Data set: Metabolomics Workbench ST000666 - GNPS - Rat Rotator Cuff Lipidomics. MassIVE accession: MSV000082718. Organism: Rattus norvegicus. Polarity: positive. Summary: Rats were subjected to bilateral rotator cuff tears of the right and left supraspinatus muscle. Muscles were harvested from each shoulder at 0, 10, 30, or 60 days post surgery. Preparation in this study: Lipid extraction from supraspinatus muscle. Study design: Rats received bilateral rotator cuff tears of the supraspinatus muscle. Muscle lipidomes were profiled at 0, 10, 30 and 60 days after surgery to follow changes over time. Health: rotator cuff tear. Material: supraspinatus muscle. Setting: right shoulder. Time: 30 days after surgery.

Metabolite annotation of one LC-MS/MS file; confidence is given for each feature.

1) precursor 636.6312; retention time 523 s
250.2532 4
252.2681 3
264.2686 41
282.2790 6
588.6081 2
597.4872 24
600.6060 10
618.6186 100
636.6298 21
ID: Lipid: Cer 18:1;O2/23:0 (C41H81NO3, [M+H]+). Double-bond positions are not determined.
Peaks:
  250.2532 C17H32N+
  264.2686 C18H34N+
  282.2790 C18H36NO+
  600.6060 C41H78NO+ (loss of 2 H2O)
  618.6186 C41H80NO2+ (loss of H2O)
  636.6298 C41H82NO3+ precursor

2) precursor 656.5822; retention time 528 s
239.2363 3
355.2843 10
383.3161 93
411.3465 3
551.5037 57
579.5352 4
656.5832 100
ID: Ion C39H78NO6+, likely [M+NH4]+ of C39H74O6; structure open. Class: Glycerolipids.
Peaks:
  355.2843 C21H39O4+
  383.3161 C23H43O4+
  551.5037 C35H67O4+ (loss of C4H11NO2)
  579.5352 C37H71O4+ (loss of C2H7NO2)
  656.5832 C39H78NO6+ precursor

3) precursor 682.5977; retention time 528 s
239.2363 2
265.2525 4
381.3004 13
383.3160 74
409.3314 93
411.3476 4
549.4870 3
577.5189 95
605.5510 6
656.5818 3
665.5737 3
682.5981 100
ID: [M+NH4]+ of TG 38:1, C41H76O6 (rule-based lipid annotation).
Peaks:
  265.2525 C18H33O+
  381.3004 C23H41O4+
  383.3160 C23H43O4+
  409.3314 C25H45O4+
  411.3476 C25H47O4+
  577.5189 C37H69O4+ (loss of C4H11NO2)
  605.5510 C39H73O4+ (loss of C2H7NO2)
  682.5981 C41H80NO6+ precursor

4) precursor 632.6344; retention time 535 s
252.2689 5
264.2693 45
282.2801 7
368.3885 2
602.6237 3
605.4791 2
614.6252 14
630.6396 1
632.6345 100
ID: The ion is C42H82NO2+. Class: Sphingolipids.
Peaks:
  252.2689 C17H34N+
  264.2693 C18H34N+
  282.2801 C18H36NO+
  368.3885 C24H50NO+
  602.6237 C41H80NO+ (loss of CH2O)
  614.6252 C42H80NO+ (loss of H2O)
  632.6345 C42H82NO2+ precursor

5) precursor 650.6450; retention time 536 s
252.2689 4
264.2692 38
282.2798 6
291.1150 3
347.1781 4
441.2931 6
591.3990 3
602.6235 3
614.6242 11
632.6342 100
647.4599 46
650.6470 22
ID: [M+H]+ of Cer 18:1;O2/24:0, C42H83NO3 (rule-based lipid annotation).
Peaks:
  264.2692 C18H34N+
  282.2798 C18H36NO+
  614.6242 C42H80NO+ (loss of 2 H2O)
  632.6342 C42H82NO2+ (loss of H2O)
  650.6470 C42H84NO3+ precursor

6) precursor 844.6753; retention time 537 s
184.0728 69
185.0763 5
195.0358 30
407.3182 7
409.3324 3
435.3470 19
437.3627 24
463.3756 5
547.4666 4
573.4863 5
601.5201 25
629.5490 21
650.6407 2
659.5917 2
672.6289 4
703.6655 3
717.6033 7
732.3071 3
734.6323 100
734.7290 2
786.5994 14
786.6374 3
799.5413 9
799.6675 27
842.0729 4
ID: Fragments are those of a phosphatidylcholine. Mass fits PC 40:1, C48H94NO8P, as [M+H]+. Sum composition; the individual chains are not resolved.
Peaks:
  184.0728 C5H15NO4P+
  435.3470 C27H47O4+
  437.3627 C27H49O4+
  463.3756 C29H51O4+
  786.5994 C44H85NO8P+ (loss of C4H10)

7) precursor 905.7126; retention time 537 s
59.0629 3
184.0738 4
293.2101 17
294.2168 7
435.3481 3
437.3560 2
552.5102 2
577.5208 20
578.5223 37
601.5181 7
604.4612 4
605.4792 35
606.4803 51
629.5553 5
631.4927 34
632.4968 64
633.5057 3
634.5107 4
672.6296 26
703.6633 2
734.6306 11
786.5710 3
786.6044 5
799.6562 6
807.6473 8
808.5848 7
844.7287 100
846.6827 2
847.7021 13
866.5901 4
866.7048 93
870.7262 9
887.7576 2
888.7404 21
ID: Unknown.

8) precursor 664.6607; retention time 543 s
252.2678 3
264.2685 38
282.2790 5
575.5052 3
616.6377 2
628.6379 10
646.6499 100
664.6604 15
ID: Level 3: Cer 18:1;O2/25:0 | C43H85NO3 | [M+H]+. Double-bond positions are not determined.
Peaks:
  264.2685 C18H34N+
  282.2790 C18H36NO+
  628.6379 C43H82NO+ (loss of 2 H2O)
  646.6499 C43H84NO2+ (loss of H2O)
  664.6604 C43H86NO3+ precursor

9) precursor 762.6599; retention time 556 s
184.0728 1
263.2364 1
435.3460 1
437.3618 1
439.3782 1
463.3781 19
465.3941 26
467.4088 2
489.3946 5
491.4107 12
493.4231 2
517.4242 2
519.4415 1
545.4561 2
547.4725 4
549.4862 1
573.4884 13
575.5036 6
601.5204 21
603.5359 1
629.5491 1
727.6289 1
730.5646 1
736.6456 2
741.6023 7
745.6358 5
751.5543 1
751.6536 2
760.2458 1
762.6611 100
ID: Lipid: TG 44:3 (C47H84O6, [M+NH4]+). Only the total of carbons and double bonds is known.
Peaks:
  263.2364 C18H31O+
  463.3781 C29H51O4+
  465.3941 C29H53O4+
  467.4088 C29H55O4+
  489.3946 C31H53O4+
  491.4107 C31H55O4+
  493.4231 C31H57O4+
  517.4242 C33H57O4+
  519.4415 C33H59O4+
  545.4561 C35H61O4+
  547.4725 C35H63O4+
  573.4884 C37H65O4+ (loss of C10H23NO2)
  575.5036 C37H67O4+ (loss of C10H21NO2)
  601.5204 C39H69O4+ (loss of C8H19NO2)
  629.5491 C41H73O4+ (loss of C6H15NO2)
  736.6456 C45H86NO6+ (loss of C2H2)
  745.6358 C47H85O6+ (loss of NH3)
  762.6611 C47H88NO6+ precursor

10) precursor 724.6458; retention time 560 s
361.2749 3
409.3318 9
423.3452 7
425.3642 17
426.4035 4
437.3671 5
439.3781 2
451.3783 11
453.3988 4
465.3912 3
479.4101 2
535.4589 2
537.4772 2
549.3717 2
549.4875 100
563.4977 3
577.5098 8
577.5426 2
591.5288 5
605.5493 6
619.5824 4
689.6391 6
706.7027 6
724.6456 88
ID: [M+NH4]+ of TG 41:1, C44H82O6 (rule-based lipid annotation). Only the total of carbons and double bonds is known.
Peaks:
  409.3318 C25H45O4+
  423.3452 C26H47O4+
  425.3642 C26H49O4+
  451.3783 C28H51O4+
  549.4875 C35H65O4+ (loss of C9H21NO2)
  605.5493 C39H73O4+ (loss of C5H13NO2)
  724.6456 C44H86NO6+ precursor

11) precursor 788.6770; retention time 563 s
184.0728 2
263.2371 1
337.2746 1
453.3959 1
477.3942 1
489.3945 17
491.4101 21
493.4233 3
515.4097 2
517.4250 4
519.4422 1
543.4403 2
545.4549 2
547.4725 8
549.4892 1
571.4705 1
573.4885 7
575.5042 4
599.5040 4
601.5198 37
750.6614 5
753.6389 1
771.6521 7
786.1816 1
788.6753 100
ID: triacylglycerol; TG 46:4; C49H86O6; [M+NH4]+. Sum composition; the individual chains are not resolved.
Peaks:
  489.3945 C31H53O4+
  491.4101 C31H55O4+
  493.4233 C31H57O4+
  515.4097 C33H55O4+
  517.4250 C33H57O4+
  543.4403 C35H59O4+
  545.4549 C35H61O4+
  547.4725 C35H63O4+
  573.4885 C37H65O4+
  575.5042 C37H67O4+
  599.5040 C39H67O4+ (loss of C10H23NO2)
  601.5198 C39H69O4+ (loss of C10H21NO2)
  750.6614 C46H88NO6+ (loss of C3H2)
  771.6521 C49H87O6+ (loss of NH3)
  788.6753 C49H90NO6+ precursor

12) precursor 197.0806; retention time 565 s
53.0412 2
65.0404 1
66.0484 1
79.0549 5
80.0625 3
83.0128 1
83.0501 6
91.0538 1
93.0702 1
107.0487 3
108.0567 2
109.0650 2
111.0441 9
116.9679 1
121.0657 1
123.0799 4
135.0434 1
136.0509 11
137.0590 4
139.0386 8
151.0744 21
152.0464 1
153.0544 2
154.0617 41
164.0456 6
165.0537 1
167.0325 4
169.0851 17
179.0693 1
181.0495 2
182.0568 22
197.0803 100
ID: The ion is C10H13O4+.
Peaks:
  79.0549 C6H7+ (loss of C4H6O4)
  83.0501 C5H7O+ (loss of C5H6O3)
  107.0487 C7H7O+ (loss of C3H6O3)
  111.0441 C6H7O2+ (loss of C4H6O2)
  123.0799 C8H11O+ (loss of C2H2O3)
  136.0509 C8H8O2+•
  137.0590 C8H9O2+ (loss of C2H4O2)
  139.0386 C7H7O3+ (loss of C3H6O)
  151.0744 C9H11O2+ (loss of CH2O2)
  153.0544 C8H9O3+ (loss of C2H4O)
  154.0617 C8H10O3+•
  169.0851 C9H13O3+ (loss of CO)
  181.0495 C9H9O4+ (loss of CH4)
  182.0568 C9H10O4+•
  197.0803 C10H13O4+ precursor
